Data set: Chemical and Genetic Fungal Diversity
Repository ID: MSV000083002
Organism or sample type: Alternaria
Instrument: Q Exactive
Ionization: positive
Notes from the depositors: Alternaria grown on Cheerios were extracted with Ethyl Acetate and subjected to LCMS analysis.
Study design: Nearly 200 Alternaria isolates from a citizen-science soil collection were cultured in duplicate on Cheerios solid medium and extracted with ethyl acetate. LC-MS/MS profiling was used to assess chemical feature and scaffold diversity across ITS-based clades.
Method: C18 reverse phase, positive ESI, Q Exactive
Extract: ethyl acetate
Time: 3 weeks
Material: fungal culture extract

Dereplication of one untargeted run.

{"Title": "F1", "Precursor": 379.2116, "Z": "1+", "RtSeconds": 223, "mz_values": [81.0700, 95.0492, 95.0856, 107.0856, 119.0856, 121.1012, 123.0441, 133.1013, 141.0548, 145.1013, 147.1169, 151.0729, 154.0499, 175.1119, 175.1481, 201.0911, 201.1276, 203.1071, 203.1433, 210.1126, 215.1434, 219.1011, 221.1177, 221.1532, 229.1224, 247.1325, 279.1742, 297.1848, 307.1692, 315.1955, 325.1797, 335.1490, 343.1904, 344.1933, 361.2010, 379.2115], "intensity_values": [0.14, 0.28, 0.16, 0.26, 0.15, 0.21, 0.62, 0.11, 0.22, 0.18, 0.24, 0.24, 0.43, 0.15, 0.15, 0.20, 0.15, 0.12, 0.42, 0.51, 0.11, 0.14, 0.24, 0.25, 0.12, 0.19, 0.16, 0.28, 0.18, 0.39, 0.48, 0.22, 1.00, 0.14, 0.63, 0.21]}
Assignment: The ion is C21H31O6+.
Peak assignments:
- 81.0700: C6H9+
- 95.0492: C6H7O+
- 95.0856: C7H11+
- 107.0856: C8H11+
- 119.0856: C9H11+
- 123.0441: C7H7O2+
- 133.1013: C10H13+
- 141.0548: C7H9O3+
- 145.1013: C11H13+
- 147.1169: C11H15+
- 175.1119: C12H15O+
- 175.1481: C13H19+
- 201.0911: C13H13O2+ (loss of C8H18O4)
- 201.1276: C14H17O+ (loss of C7H14O5)
- 203.1071: C13H15O2+ (loss of C8H16O4)
- 203.1433: C14H19O+ (loss of C7H12O5)
- 215.1434: C15H19O+ (loss of C6H12O5)
- 219.1011: C13H15O3+ (loss of C8H16O3)
- 221.1177: C13H17O3+ (loss of C8H14O3)
- 221.1532: C14H21O2+ (loss of C7H10O4)
- 229.1224: C15H17O2+ (loss of C6H14O4)
- 247.1325: C15H19O3+ (loss of C6H12O3)
- 279.1742: C20H23O+ (loss of CH8O5)
- 297.1848: C20H25O2+ (loss of CH6O4)
- 307.1692: C21H23O2+ (loss of H8O4)
- 315.1955: C20H27O3+ (loss of CH2O2 + H2O)
- 325.1797: C21H25O3+ (loss of 3 H2O)
- 335.1490: C18H23O6+ (loss of C3H8)
- 343.1904: C21H27O4+ (loss of 2 H2O)
- 361.2010: C21H29O5+ (loss of H2O)
- 379.2115: C21H31O6+ (precursor)

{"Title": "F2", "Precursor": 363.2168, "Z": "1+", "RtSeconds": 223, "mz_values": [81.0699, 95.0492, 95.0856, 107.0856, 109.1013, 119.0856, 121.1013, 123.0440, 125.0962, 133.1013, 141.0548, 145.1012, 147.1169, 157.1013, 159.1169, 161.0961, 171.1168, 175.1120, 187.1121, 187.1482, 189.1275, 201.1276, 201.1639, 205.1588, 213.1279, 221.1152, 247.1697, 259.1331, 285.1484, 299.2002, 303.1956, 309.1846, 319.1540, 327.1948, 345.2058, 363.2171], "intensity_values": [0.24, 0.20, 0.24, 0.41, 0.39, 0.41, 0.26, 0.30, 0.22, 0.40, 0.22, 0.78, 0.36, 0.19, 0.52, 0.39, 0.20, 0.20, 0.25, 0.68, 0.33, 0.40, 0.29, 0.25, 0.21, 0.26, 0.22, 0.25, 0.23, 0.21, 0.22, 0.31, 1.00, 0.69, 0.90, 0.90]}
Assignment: The ion is C21H31O5+.
Peak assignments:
- 81.0699: C6H9+
- 95.0492: C6H7O+
- 95.0856: C7H11+
- 107.0856: C8H11+
- 109.1013: C8H13+
- 119.0856: C9H11+
- 123.0440: C7H7O2+
- 125.0962: C8H13O+
- 133.1013: C10H13+
- 141.0548: C7H9O3+
- 145.1012: C11H13+
- 147.1169: C11H15+
- 157.1013: C12H13+
- 159.1169: C12H15+
- 161.0961: C11H13O+
- 171.1168: C13H15+ (loss of C8H16O5)
- 175.1120: C12H15O+ (loss of C9H16O4)
- 187.1121: C13H15O+ (loss of C8H16O4)
- 187.1482: C14H19+ (loss of C7H12O5)
- 189.1275: C13H17O+ (loss of C8H14O4)
- 201.1276: C14H17O+ (loss of C7H14O4)
- 201.1639: C15H21+ (loss of C6H10O5)
- 205.1588: C14H21O+ (loss of C7H10O4)
- 213.1279: C15H17O+ (loss of C6H14O4)
- 247.1697: C16H23O2+ (loss of C5H8O3)
- 259.1331: C16H19O3+ (loss of C5H12O2)
- 285.1484: C18H21O3+ (loss of C3H10O2)
- 299.2002: C20H27O2+ (loss of CH2O2 + H2O)
- 303.1956: C19H27O3+ (loss of C2H4O2)
- 309.1846: C21H25O2+ (loss of 3 H2O)
- 319.1540: C18H23O5+ (loss of C3H8)
- 327.1948: C21H27O3+ (loss of 2 H2O)
- 345.2058: C21H29O4+ (loss of H2O)
- 363.2171: C21H31O5+ (precursor)

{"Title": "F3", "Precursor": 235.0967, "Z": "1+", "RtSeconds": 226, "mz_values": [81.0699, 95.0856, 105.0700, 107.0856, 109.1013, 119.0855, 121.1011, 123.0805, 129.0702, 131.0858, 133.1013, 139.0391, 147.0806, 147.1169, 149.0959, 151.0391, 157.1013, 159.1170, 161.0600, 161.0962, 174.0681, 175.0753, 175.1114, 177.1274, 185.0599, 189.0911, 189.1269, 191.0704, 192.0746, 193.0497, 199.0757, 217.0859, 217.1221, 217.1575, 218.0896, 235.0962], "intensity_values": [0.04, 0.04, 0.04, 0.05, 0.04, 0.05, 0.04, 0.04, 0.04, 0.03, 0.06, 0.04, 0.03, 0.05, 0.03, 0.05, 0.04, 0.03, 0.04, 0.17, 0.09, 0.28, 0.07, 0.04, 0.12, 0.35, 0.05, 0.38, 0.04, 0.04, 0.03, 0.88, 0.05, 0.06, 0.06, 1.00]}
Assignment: The ion is C13H15O4+.
Peak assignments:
- 81.0699: C6H9+ (loss of C7H6O4)
- 95.0856: C7H11+ (loss of C6H4O4)
- 105.0700: C8H9+ (loss of C5H6O4)
- 107.0856: C8H11+ (loss of C5H4O4)
- 119.0855: C9H11+ (loss of C4H4O4)
- 123.0805: C8H11O+ (loss of C5H4O3)
- 129.0702: C10H9+ (loss of C3H6O4)
- 133.1013: C10H13+ (loss of C3H2O4)
- 139.0391: C7H7O3+ (loss of C6H8O)
- 147.1169: C11H15+ (loss of C2O4)
- 151.0391: C8H7O3+ (loss of C5H8O)
- 157.1013: C12H13+ (loss of CH2O4)
- 161.0600: C10H9O2+ (loss of C3H6O2)
- 161.0962: C11H13O+ (loss of C2H2O3)
- 175.0753: C11H11O2+ (loss of C2H4O2)
- 185.0599: C12H9O2+ (loss of CH6O2)
- 189.0911: C12H13O2+ (loss of CH2O2)
- 191.0704: C11H11O3+ (loss of C2H4O)
- 193.0497: C10H9O4+ (loss of C3H6)
- 217.0859: C13H13O3+ (loss of H2O)
- 235.0962: C13H15O4+ (precursor)

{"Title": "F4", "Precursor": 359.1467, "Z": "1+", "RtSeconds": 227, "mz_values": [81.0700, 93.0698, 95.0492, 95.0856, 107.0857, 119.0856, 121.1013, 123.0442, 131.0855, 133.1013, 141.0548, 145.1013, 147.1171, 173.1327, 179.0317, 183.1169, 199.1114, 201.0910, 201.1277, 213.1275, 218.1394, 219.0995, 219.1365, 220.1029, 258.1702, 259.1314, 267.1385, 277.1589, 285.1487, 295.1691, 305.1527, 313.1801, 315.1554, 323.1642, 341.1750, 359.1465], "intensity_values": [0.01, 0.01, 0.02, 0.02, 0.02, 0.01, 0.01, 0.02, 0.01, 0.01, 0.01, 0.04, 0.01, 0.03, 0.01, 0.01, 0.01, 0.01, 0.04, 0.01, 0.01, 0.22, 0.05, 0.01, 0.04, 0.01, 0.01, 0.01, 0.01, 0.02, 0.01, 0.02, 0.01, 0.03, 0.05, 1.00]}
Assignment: Ion C18H24NaO6+, likely [M+Na]+ of C18H24O6; structure open.
Peak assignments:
- 81.0700: C6H9+
- 95.0492: C6H7O+
- 95.0856: C7H11+
- 107.0857: C8H11+
- 119.0856: C9H11+
- 123.0442: C7H7O2+
- 131.0855: C10H11+
- 133.1013: C10H13+
- 141.0548: C7H9O3+
- 145.1013: C11H13+
- 173.1327: C13H17+ (loss of C5H7NaO6)
- 179.0317: C7H8NaO4+ (loss of C11H16O2)
- 199.1114: C14H15O+ (loss of C4H9NaO5)
- 201.0910: C13H13O2+ (loss of C5H11NaO4)
- 201.1277: C14H17O+ (loss of C4H7NaO5)
- 213.1275: C15H17O+ (loss of C3H7NaO5)
- 219.0995: C11H16NaO3+ (loss of C7H8O3)
- 219.1365: C12H20NaO2+ (loss of C6H4O4)
- 259.1314: C14H20NaO3+ (loss of C4H4O3)
- 267.1385: C18H19O2+ (loss of H5NaO4)
- 359.1465: C18H24NaO6+ (precursor)

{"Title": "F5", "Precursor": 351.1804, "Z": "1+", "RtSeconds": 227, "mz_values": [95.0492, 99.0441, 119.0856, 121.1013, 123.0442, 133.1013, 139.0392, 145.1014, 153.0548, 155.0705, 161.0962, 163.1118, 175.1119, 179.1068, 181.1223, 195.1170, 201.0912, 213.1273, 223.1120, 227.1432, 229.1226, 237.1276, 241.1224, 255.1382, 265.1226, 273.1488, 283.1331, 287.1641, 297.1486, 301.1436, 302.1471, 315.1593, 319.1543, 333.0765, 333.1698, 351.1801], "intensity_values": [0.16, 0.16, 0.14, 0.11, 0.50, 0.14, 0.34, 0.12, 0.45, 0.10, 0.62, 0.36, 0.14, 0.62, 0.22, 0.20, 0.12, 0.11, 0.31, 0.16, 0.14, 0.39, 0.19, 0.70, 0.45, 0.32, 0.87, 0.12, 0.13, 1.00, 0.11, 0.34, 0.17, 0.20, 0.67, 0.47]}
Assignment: The ion is C19H27O6+.
Peak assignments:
- 95.0492: C6H7O+
- 99.0441: C5H7O2+
- 119.0856: C9H11+
- 123.0442: C7H7O2+
- 133.1013: C10H13+
- 139.0392: C7H7O3+
- 145.1014: C11H13+
- 153.0548: C8H9O3+ (loss of C11H18O3)
- 155.0705: C8H11O3+ (loss of C11H16O3)
- 161.0962: C11H13O+ (loss of C8H14O5)
- 163.1118: C11H15O+ (loss of C8H12O5)
- 175.1119: C12H15O+ (loss of C7H12O5)
- 179.1068: C11H15O2+ (loss of C8H12O4)
- 181.1223: C11H17O2+ (loss of C8H10O4)
- 201.0912: C13H13O2+ (loss of C6H14O4)
- 213.1273: C15H17O+ (loss of C4H10O5)
- 223.1120: C16H15O+ (loss of C3H12O5)
- 227.1432: C16H19O+ (loss of C3H8O5)
- 229.1226: C15H17O2+ (loss of C4H10O4)
- 237.1276: C17H17O+ (loss of C2H10O5)
- 241.1224: C16H17O2+ (loss of C3H10O4)
- 255.1382: C17H19O2+ (loss of C2H8O4)
- 265.1226: C18H17O2+ (loss of CH10O4)
- 273.1488: C17H21O3+ (loss of C2H6O3)
- 283.1331: C18H19O3+ (loss of CH8O3)
- 287.1641: C18H23O3+ (loss of CH2O2 + H2O)
- 297.1486: C19H21O3+ (loss of 3 H2O)
- 301.1436: C18H21O4+ (loss of CH6O2)
- 315.1593: C19H23O4+ (loss of 2 H2O)
- 319.1543: C18H23O5+ (loss of CH4O)
- 333.1698: C19H25O5+ (loss of H2O)
- 351.1801: C19H27O6+ (precursor)
